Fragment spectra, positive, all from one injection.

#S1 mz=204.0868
84.045 20 C4H6NO+
96.045 12 C5H6NO+
97.029 5 C5H5O2+
98.061 11 C5H8NO+
109.029 4 C6H5O2+ (loss of C2H9NO3)
126.055 41 C6H8NO2+ (loss of C2H6O3)
127.039 4
128.951 8
138.055 100 C7H8NO2+ (loss of CH6O3)
144.066 36 C6H10NO3+ (loss of C2H4O2)
144.958 11
168.066 12 C8H10NO3+ (loss of 2 H2O)
186.077 7 C8H12NO4+ (loss of H2O)
204.088 4 C8H14NO5+ (precursor)
Assignment: Composition C8H14NO5+; not identified further. Possibly formed in the source. (p = 1.00). It comes off at 0.8 min.

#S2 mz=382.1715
84.045 16 C4H6NO+
96.045 16 C5H6NO+
97.029 7 C5H5O2+
98.061 19 C5H8NO+
108.045 6 C6H6NO+
126.055 93 C6H8NO2+
138.055 100 C7H8NO2+
144.066 70 C6H10NO3+
168.066 31 C8H10NO3+
186.076 70 C8H12NO4+
192.066 5 C10H10NO3+
204.087 64 C8H14NO5+
272.114 6 C12H18NO6+
290.124 7 C12H20NO7+ (loss of C3H8O3)
Assignment: Likely formula C15H27NO10 ([M+H]+, ion C15H28NO10+). Likely class: Organooxygen compounds. (p = 0.99). It comes off at 1.0 min.

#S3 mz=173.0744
100.076 1
117.012 24 C3H5N2OS+ (loss of C4H8)
145.043 73 C5H9N2OS+ (loss of C2H4)
173.074 100 C7H13N2OS+ (precursor)
Assignment: Likely formula C7H12N2OS ([M+H]+, ion C7H13N2OS+). (p = 0.90). It comes off at 1.5 min.
Chance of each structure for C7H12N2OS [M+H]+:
13% 3-ethyl-2-ethylimino-1,3-thiazolidin-4-one, CCN=C1SCC(=O)N1CC
9% 1,3-diethyl-2-sulfanylideneimidazolidin-4-one, CCN1CC(=O)N(CC)C1=S
78% something else

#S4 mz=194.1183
107.050 6 C7H7O+ (loss of C4H9NO)
124.051 2
135.044 65 C8H7O2+ (loss of C3H9N)
194.118 100 C11H16NO2+ (precursor)
Assignment: Composition C11H16NO2+; not identified further. (p = 1.00). It comes off at 2.1 min.

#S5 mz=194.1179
107.050 6 C7H7O+ (loss of C4H9NO)
135.044 62 C8H7O2+ (loss of C3H9N)
152.071 7 C8H10NO2+ (loss of C3H6)
176.071 3
194.118 100 C11H16NO2+ (precursor)
Assignment: Composition C11H16NO2+; not identified further. (p = 0.99). It comes off at 2.5 min.
Chance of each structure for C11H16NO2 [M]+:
15% (4-carboxyphenyl)methyl-trimethylazanium, C[N+](C)(C)Cc1ccc(C(=O)O)cc1
7% C[N+](C)(C)CC(=O)c1ccc(O)cc1 (in silico)
78% something else

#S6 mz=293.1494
146.060 7 C9H8NO+
203.155 10 C13H19N2+ (loss of C2H2O4)
229.134 7 C14H17N2O+ (loss of CH2O2 + H2O)
231.149 39 C14H19N2O+ (loss of CH2O3)
233.094 4 C12H13N2O3+ (loss of C3H8O)
243.076 2
243.114 3 C14H15N2O2+ (loss of CH6O2)
247.144 7 C14H19N2O2+ (loss of CH2O2)
249.160 12 C14H21N2O2+ (loss of CO2)
257.128 3 C15H17N2O2+ (loss of 2 H2O)
261.124 2
275.105 3
275.139 52 C15H19N2O3+ (loss of H2O)
293.150 100 C15H21N2O4+ (precursor)
Assignment: Likely formula C15H20N2O4 ([M+H]+, ion C15H21N2O4+). (p = 0.94). It comes off at 2.5 min.

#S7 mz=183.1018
93.070 18 C7H9+ (loss of C3H6O3)
95.086 25 C7H11+ (loss of C3H4O3)
97.065 20 C6H9O+ (loss of C4H6O2)
99.045 100 C5H7O2+ (loss of C5H8O)
119.086 16 C9H11+ (loss of CH2O2 + H2O)
123.081 45 C8H11O+ (loss of C2H4O2)
124.076 31
125.060 52 C7H9O2+ (loss of C3H6O)
127.076 20 C7H11O2+ (loss of C3H4O)
137.096 42 C9H13O+ (loss of CH2O2)
147.081 13 C10H11O+ (loss of 2 H2O)
155.107 26 C9H15O2+ (loss of CO)
165.091 46 C10H13O2+ (loss of H2O)
183.101 45 C10H15O3+ (precursor)
Assignment: Composition C10H15O3+; not identified further. (p = 1.00). It comes off at 2.7 min.

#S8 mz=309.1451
148.112 3 C10H14N+
152.071 4 C8H10NO2+
217.100 7
231.114 3 C13H15N2O2+ (loss of C2H6O3)
249.124 68 C13H17N2O3+ (loss of C2H4O2)
255.113 3 C15H15N2O2+ (loss of 3 H2O)
260.117 3
263.092 3 C14H15O5+ (loss of CH6N2)
273.123 6 C15H17N2O3+ (loss of 2 H2O)
277.081 3
277.119 18 C14H17N2O4+ (loss of CH4O)
291.096 5
291.134 14 C15H19N2O4+ (loss of H2O)
309.145 100 C15H21N2O5+ (precursor)
Assignment: Likely formula C15H20N2O5 ([M+H]+, ion C15H21N2O5+). (p = 0.71). It comes off at 2.7 min.

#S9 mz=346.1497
86.097 75
144.066 75
184.061 85 C8H10NO4+
201.088 35
205.086 37 C12H13O3+
233.081 38 C13H13O4+
247.097 42 C14H15O4+ (loss of CH9NO4)
251.092 37 C13H15O5+ (loss of C2H9NO3)
265.108 60 C14H17O5+ (loss of CH7NO3)
293.102 58 C15H17O6+ (loss of 2 H2O + NH3)
293.139 35
311.077 49
311.113 100 C15H19O7+ (loss of H2O + NH3)
314.174 35
Assignment: Composition C15H24NO8+; not identified further. (p = 0.95). It comes off at 3.0 min.

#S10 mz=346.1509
205.086 29 C12H13O3+
219.101 29
233.081 31 C13H13O4+
247.097 33 C14H15O4+ (loss of CH9NO4)
251.054 25
251.092 40 C13H15O5+ (loss of C2H9NO3)
265.108 61 C14H17O5+ (loss of CH7NO3)
283.118 27 C14H19O6+ (loss of CH5NO2)
293.103 63 C15H17O6+ (loss of 2 H2O + NH3)
293.139 30
311.076 27
311.113 100 C15H19O7+ (loss of H2O + NH3)
311.150 31
329.123 29 C15H21O8+ (loss of NH3)
Assignment: Likely formula C15H20O8 ([M+NH4]+, ion C15H24NO8+). (p = 0.94). It comes off at 3.1 min.

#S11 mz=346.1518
205.087 42 C12H13O3+
219.101 36 C13H15O3+
233.081 39 C13H13O4+
247.096 51
251.092 39 C13H15O5+ (loss of C2H9NO3)
265.108 62 C14H17O5+ (loss of CH7NO3)
279.086 36 C14H15O6+ (loss of CH9NO2)
283.118 43 C14H19O6+ (loss of CH5NO2)
293.102 67 C15H17O6+ (loss of 2 H2O + NH3)
293.139 65
297.098 37 C14H17O7+ (loss of CH7NO)
311.113 100 C15H19O7+ (loss of H2O + NH3)
311.149 52
329.123 49 C15H21O8+ (loss of NH3)
Assignment: Likely formula C15H20O8 ([M+NH4]+, ion C15H24NO8+). (p = 0.96). It comes off at 3.2 min.

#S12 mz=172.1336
81.071 6 C6H9+ (loss of C3H9NO2)
83.086 5 C6H11+ (loss of C3H7NO2)
85.066 2
91.055 4
93.071 3
95.086 7 C7H11+ (loss of C2H7NO2)
109.102 100 C8H13+ (loss of CH5NO2)
111.081 4
119.086 7 C9H11+ (loss of 2 H2O + NH3)
130.967 6
137.096 6 C9H13O+ (loss of H2O + NH3)
148.977 6
155.107 17 C9H15O2+ (loss of NH3)
Assignment: Composition C9H18NO2+; not identified further. (p = 1.00). It comes off at 3.2 min.

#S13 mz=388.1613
233.081 30
247.098 37 C14H15O4+
275.092 38 C15H15O5+
289.144 31
293.103 39 C15H17O6+ (loss of C2H9NO3)
307.118 57 C16H19O6+ (loss of CH7NO3)
317.139 35
321.097 37 C16H17O7+ (loss of CH9NO2)
325.129 35 C16H21O7+ (loss of CH5NO2)
335.112 90 C17H19O7+ (loss of 2 H2O + NH3)
335.150 45
339.109 30 C16H19O8+ (loss of CH7NO)
353.124 100 C17H21O8+ (loss of H2O + NH3)
353.161 37
Assignment: Likely formula C17H22O9 ([M+NH4]+, ion C17H26NO9+). (p = 0.96). It comes off at 3.2 min.

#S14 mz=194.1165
91.054 1
107.050 3 C7H7O+ (loss of C4H9NO)
120.089 1
134.060 2 C8H8NO+ (loss of C3H8O)
135.044 45 C8H7O2+ (loss of C3H9N)
138.056 1
152.080 1
162.055 2
166.050 1
166.086 1
176.071 3
176.106 1
194.117 100 C11H16NO2+ (precursor)
Assignment: Composition C11H16NO2+; not identified further. (p = 1.00). It comes off at 3.3 min.

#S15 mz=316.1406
165.091 36 C10H13O2+
193.086 40 C11H13O3+
203.108 39 C13H15O2+
217.122 38
221.081 68 C12H13O4+ (loss of C2H9NO3)
235.096 63 C13H15O4+ (loss of CH7NO3)
235.133 45
253.107 64 C13H17O5+ (loss of CH5NO2)
263.091 40 C14H15O5+ (loss of 2 H2O + NH3)
263.128 74
281.103 100 C14H17O6+ (loss of H2O + NH3)
281.139 94
299.113 73 C14H19O7+ (loss of NH3)
299.149 39
Assignment: Likely formula C14H18O7 ([M+NH4]+, ion C14H22NO7+). (p = 0.96). It comes off at 3.3 min.

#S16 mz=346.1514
167.070 77 C9H11O3+
223.095 29
233.082 34 C13H13O4+
233.117 30 C14H17O3+
251.092 47 C13H15O5+ (loss of C2H9NO3)
265.108 56 C14H17O5+ (loss of CH7NO3)
279.087 32 C14H15O6+ (loss of CH9NO2)
283.119 31 C14H19O6+ (loss of CH5NO2)
293.102 50 C15H17O6+ (loss of 2 H2O + NH3)
293.139 41
297.097 32 C14H17O7+ (loss of CH7NO)
311.113 100 C15H19O7+ (loss of H2O + NH3)
311.150 38
329.123 31 C15H21O8+ (loss of NH3)
Assignment: Likely formula C15H20O8 ([M+NH4]+, ion C15H24NO8+). (p = 0.97). It comes off at 3.3 min.

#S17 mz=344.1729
221.082 31
231.102 44 C14H15O3+
245.118 34 C15H17O3+ (loss of CH9NO4)
249.076 36 C13H13O5+ (loss of C3H13NO2)
249.113 38 C14H17O4+ (loss of C2H9NO3)
263.093 38 C14H15O5+ (loss of C2H11NO2)
263.128 44 C15H19O4+ (loss of CH7NO3)
277.106 29
281.103 33 C14H17O6+ (loss of C2H9NO)
291.124 73 C16H19O5+ (loss of 2 H2O + NH3)
309.098 65
309.134 100 C16H21O6+ (loss of H2O + NH3)
327.108 34
327.145 45 C16H23O7+ (loss of NH3)
Assignment: Likely formula C16H22O7 ([M+NH4]+, ion C16H26NO7+). (p = 0.97). It comes off at 3.3 min.

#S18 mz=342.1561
201.092 26 C13H13O2+
219.102 30 C13H15O3+
229.086 26 C14H13O3+
243.102 28 C15H15O3+ (loss of CH9NO4)
247.097 40 C14H15O4+ (loss of C2H9NO3)
261.113 48 C15H17O4+ (loss of CH7NO3)
265.108 25 C14H17O5+ (loss of C2H7NO2)
279.124 43 C15H19O5+ (loss of CH5NO2)
289.108 46 C16H17O5+ (loss of 2 H2O + NH3)
289.144 34
307.082 29
307.118 100 C16H19O6+ (loss of H2O + NH3)
307.154 32
325.129 75 C16H21O7+ (loss of NH3)
Assignment: Likely formula C16H20O7 ([M+NH4]+, ion C16H24NO7+). (p = 0.94). It comes off at 3.4 min.

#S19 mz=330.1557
189.091 29 C12H13O2+
207.102 23 C12H15O3+
217.086 25 C13H13O3+
235.097 33 C13H15O4+ (loss of C2H9NO3)
249.112 47 C14H17O4+ (loss of CH7NO3)
253.106 21
263.092 29 C14H15O5+ (loss of CH9NO2)
267.123 38 C14H19O5+ (loss of CH5NO2)
277.108 53 C15H17O5+ (loss of 2 H2O + NH3)
277.144 38
281.102 26 C14H17O6+ (loss of CH7NO)
295.118 100 C15H19O6+ (loss of H2O + NH3)
295.154 34
313.129 50 C15H21O7+ (loss of NH3)
Assignment: Likely formula C15H20O7 ([M+NH4]+, ion C15H24NO7+). (p = 0.95). It comes off at 3.4 min.

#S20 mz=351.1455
231.100 31
245.080 35
245.116 42
269.118 30 C17H17O3+ (loss of CH6O4)
273.075 32 C15H13O5+ (loss of C3H10O2)
273.114 37 C16H17O4+ (loss of C2H6O3)
287.129 39 C17H19O4+ (loss of CH2O2 + H2O)
291.125 31 C16H19O5+ (loss of C2H4O2)
305.140 38 C17H21O5+ (loss of CH2O2)
315.124 41 C18H19O5+ (loss of 2 H2O)
319.127 50
333.098 35
333.135 56 C18H21O6+ (loss of H2O)
351.144 100 C18H23O7+ (precursor)
Assignment: Likely formula C18H22O7 ([M+H]+, ion C18H23O7+). (p = 0.92). It comes off at 3.4 min.

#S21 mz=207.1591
91.055 7 C7H7+
105.070 9 C8H9+
117.092 11 C6H13O2+ (loss of C4H10O2)
119.086 15 C9H11+ (loss of CH12O4)
131.107 100 C7H15O2+ (loss of C3H8O2)
133.101 13
147.044 8
147.080 14
147.117 8
161.060 8
161.096 16
179.071 7
189.091 11
189.127 27
Assignment: Likely formula C10H22O4 ([M+H]+, ion C10H23O4+). (p = 0.98). It comes off at 3.4 min.

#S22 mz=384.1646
215.106 29
243.102 32 C15H15O3+
261.113 29 C15H17O4+
275.128 29 C16H19O4+
285.113 31 C17H17O4+ (loss of CH9NO4)
289.107 41 C16H17O5+ (loss of C2H9NO3)
303.123 53 C17H19O5+ (loss of CH7NO3)
321.134 46 C17H21O6+ (loss of CH5NO2)
331.118 59 C18H19O6+ (loss of 2 H2O + NH3)
331.155 50
349.092 29
349.129 100 C18H21O7+ (loss of H2O + NH3)
349.166 51
367.139 71 C18H23O8+ (loss of NH3)
Assignment: Likely formula C18H22O8 ([M+NH4]+, ion C18H26NO8+). (p = 0.95). It comes off at 3.5 min.

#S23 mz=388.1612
205.087 39 C12H13O3+
233.081 44
247.096 39 C14H15O4+
275.092 44 C15H15O5+
275.128 41 C16H19O4+
279.124 36 C15H19O5+
293.102 59 C15H17O6+ (loss of C2H9NO3)
307.119 51 C16H19O6+ (loss of CH7NO3)
321.097 54 C16H17O7+ (loss of CH9NO2)
325.129 48 C16H21O7+ (loss of CH5NO2)
335.113 61 C17H19O7+ (loss of 2 H2O + NH3)
335.150 59
353.123 100 C17H21O8+ (loss of H2O + NH3)
353.161 57
Assignment: Likely formula C17H22O9 ([M+NH4]+, ion C17H26NO9+). Likely class: Prenol lipids. (p = 0.97). It comes off at 3.5 min.

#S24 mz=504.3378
81.071 18 C6H9+
87.045 18 C4H7O2+
89.060 100 C4H9O2+
99.081 35 C6H11O+
133.086 91 C6H13O3+
143.107 26 C8H15O2+
151.097 7 C6H15O4+
177.112 15 C8H17O4+
187.133 13 C10H19O3+
195.123 7 C8H19O5+
231.159 9 C12H23O4+
239.149 5 C10H23O6+
337.222 4
487.312 30 C22H47O11+ (loss of NH3)
Assignment: Likely formula C22H46O11 ([M+NH4]+, ion C22H50NO11+). (p = 1.00). It comes off at 3.5 min.

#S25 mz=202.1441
79.055 2
81.071 2
93.070 3
95.086 2
105.070 4
107.086 35 C8H11+ (loss of C2H9NO3)
109.065 9 C7H9O+ (loss of C3H11NO2)
121.102 16 C9H13+ (loss of CH7NO3)
131.086 3
139.112 6 C9H15O+ (loss of CH5NO2)
149.096 39 C10H13O+ (loss of 2 H2O + NH3)
167.107 100 C10H15O2+ (loss of H2O + NH3)
185.117 10 C10H17O3+ (loss of NH3)
188.002 8
Assignment: Likely formula C10H16O3 ([M+NH4]+, ion C10H20NO3+). Likely class: Lactones. (p = 0.99). It comes off at 3.5 min.
Chance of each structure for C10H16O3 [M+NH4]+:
17% CC(=O)CCCCC1CCC(=O)O1 (in silico)
3% CC(=O)CCC1CC(=O)OC1(C)C
3% 6,6-dimethyl-5-(2-oxopropyl)oxan-2-one, CC(=O)CC1CCC(=O)OC1(C)C
77% something else

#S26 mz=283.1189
135.081 60 C9H11O+
149.096 53 C10H13O+
163.075 77 C10H11O2+
177.091 83 C11H13O2+
191.070 56 C11H11O3+ (loss of C3H8O3)
205.086 100 C12H13O3+ (loss of C2H6O3)
219.102 66 C13H15O3+ (loss of CH2O2 + H2O)
223.096 66 C12H15O4+ (loss of C2H4O2)
237.111 61
247.133 62
251.090 54
265.109 72 C14H17O5+ (loss of H2O)
265.145 63
283.117 67 C14H19O6+ (precursor)
Assignment: Composition C14H19O6+; not identified further. (p = 0.99). It comes off at 3.5 min.

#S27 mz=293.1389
173.096 39 C12H13O+
187.112 64 C13H15O+
215.070 42 C13H11O3+ (loss of C3H10O2)
215.107 44 C14H15O2+ (loss of C2H6O3)
229.122 52 C15H17O2+ (loss of CH2O2 + H2O)
233.044 38
233.080 52
233.115 39
247.096 39 C14H15O4+ (loss of C2H6O)
247.132 40
275.055 37
275.087 50
275.129 67 C16H19O4+ (loss of H2O)
293.140 100 C16H21O5+ (precursor)
Assignment: Composition C16H21O5+; not identified further. (p = 0.99). It comes off at 3.5 min.

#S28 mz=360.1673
99.045 72 C5H7O2+
205.086 24
219.102 30 C13H15O3+
237.112 29 C13H17O4+
247.097 42 C14H15O4+
265.073 24 C13H13O6+ (loss of C3H13NO2)
265.109 73 C14H17O5+ (loss of C2H9NO3)
279.124 46 C15H19O5+ (loss of CH7NO3)
293.104 39 C15H17O6+ (loss of CH9NO2)
297.135 32 C15H21O6+ (loss of CH5NO2)
307.119 40 C16H19O6+ (loss of 2 H2O + NH3)
307.156 25
311.116 27
325.130 100 C16H21O7+ (loss of H2O + NH3)
Assignment: Likely formula C16H22O8 ([M+NH4]+, ion C16H26NO8+). (p = 0.93). It comes off at 3.5 min.

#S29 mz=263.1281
157.101 20 C12H13+
161.096 21 C11H13O+
175.075 29 C11H11O2+ (loss of C4H8O2)
175.111 28 C12H15O+ (loss of C3H4O3)
189.091 26 C12H13O2+ (loss of C3H6O2)
199.111 31
203.070 42 C12H11O3+ (loss of C3H8O)
203.107 38 C13H15O2+ (loss of C2H4O2)
217.085 30
217.122 51 C14H17O2+ (loss of CH2O2)
245.043 21
245.079 36
245.115 41
263.129 100 C15H19O4+ (precursor)
Assignment: Composition C15H19O4+; not identified further. (p = 1.00). It comes off at 3.5 min.

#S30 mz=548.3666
81.071 15 C6H9+
86.097 6
87.045 18 C4H7O2+
89.060 100 C4H9O2+
99.045 6 C5H7O2+
99.081 31 C6H11O+
131.071 6 C6H11O3+
133.086 91 C6H13O3+
143.107 20 C8H15O2+
177.113 19 C8H17O4+
187.133 12 C10H19O3+
189.092 5 C12H13O2+
231.159 6 C12H23O4+
531.337 17 C24H51O12+ (loss of NH3)
Assignment: Composition C24H54NO12+; not identified further. (p = 0.99). It comes off at 3.6 min.

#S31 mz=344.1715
203.107 32 C13H15O2+
221.117 34 C13H17O3+
231.102 40 C14H15O3+
235.097 28 C13H15O4+
249.077 29 C13H13O5+ (loss of C3H13NO2)
249.113 45 C14H17O4+ (loss of C2H9NO3)
263.129 44 C15H19O4+ (loss of CH7NO3)
277.108 47 C15H17O5+ (loss of CH9NO2)
281.139 38 C15H21O5+ (loss of CH5NO2)
291.123 54 C16H19O5+ (loss of 2 H2O + NH3)
295.118 34 C15H19O6+ (loss of CH7NO)
309.097 34
309.134 100 C16H21O6+ (loss of H2O + NH3)
327.145 48 C16H23O7+ (loss of NH3)
Assignment: Likely formula C16H22O7 ([M+NH4]+, ion C16H26NO7+). (p = 0.99). It comes off at 3.6 min.

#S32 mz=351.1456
173.096 21 C12H13O+
199.112 22 C14H15O+
227.107 23 C15H15O2+
231.067 22 C13H11O4+
231.102 25 C14H15O3+
245.117 26 C15H17O3+
255.102 24 C16H15O3+ (loss of C2H8O4)
273.114 35 C16H17O4+ (loss of C2H6O3)
287.130 33
291.127 22
305.140 28 C17H21O5+ (loss of CH2O2)
319.127 34
333.136 44 C18H21O6+ (loss of H2O)
351.145 100 C18H23O7+ (precursor)
Assignment: Likely formula C18H22O7 ([M+H]+, ion C18H23O7+). (p = 0.92). It comes off at 3.6 min.

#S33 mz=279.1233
159.081 10 C11H11O+
169.065 21 C12H9O+
173.096 5 C12H13O+
178.979 5
187.076 12 C12H11O2+ (loss of C3H8O3)
187.112 5 C13H15O+ (loss of C2H4O4)
205.086 22 C12H13O3+ (loss of C3H6O2)
215.107 6 C14H15O2+ (loss of CH2O2 + H2O)
219.065 6 C12H11O4+ (loss of C3H8O)
219.101 6
233.117 5 C14H17O3+ (loss of CH2O2)
261.076 5
261.112 7 C15H17O4+ (loss of H2O)
279.123 100 C15H19O5+ (precursor)
Assignment: Composition C15H19O5+; not identified further. (p = 1.00). It comes off at 3.6 min.

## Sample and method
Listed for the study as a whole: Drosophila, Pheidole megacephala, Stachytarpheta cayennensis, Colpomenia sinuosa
Mass spectrometer: Q Exactive
Preparation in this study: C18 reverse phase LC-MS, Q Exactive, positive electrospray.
Sample: extract: methanol (100%); method: C18 reverse phase, positive mode, Q Exactive; latitude and longitude as deposited: 21.62 N, 158.01 W; material: seawater dissolved organic matter
Study: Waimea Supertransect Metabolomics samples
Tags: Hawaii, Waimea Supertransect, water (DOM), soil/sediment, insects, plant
